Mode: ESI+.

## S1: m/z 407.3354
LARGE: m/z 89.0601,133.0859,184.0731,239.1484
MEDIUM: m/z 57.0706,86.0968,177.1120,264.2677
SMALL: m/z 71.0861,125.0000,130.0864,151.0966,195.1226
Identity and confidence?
Level 3: C22H46O6 | [M+H]+ | Laureth-5 or isomer | CCCCCCCCCCCCOCCOCCOCCOCCOCCO Chain, branch and double-bond positions are not determined. Retention 257 s.
Peak assignments: 57.0706 C4H9+ | 71.0861 C5H11+ | 151.0966 C6H15O4+ | 195.1226 C8H19O5+ | 239.1484 C10H23O6+

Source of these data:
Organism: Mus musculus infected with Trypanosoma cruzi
Acquired on: q-exactive plus
Treatment: Trypanosoma cruzi infection
Material: left ventricle, outer wall
Health: chronic Chagas disease
Dataset: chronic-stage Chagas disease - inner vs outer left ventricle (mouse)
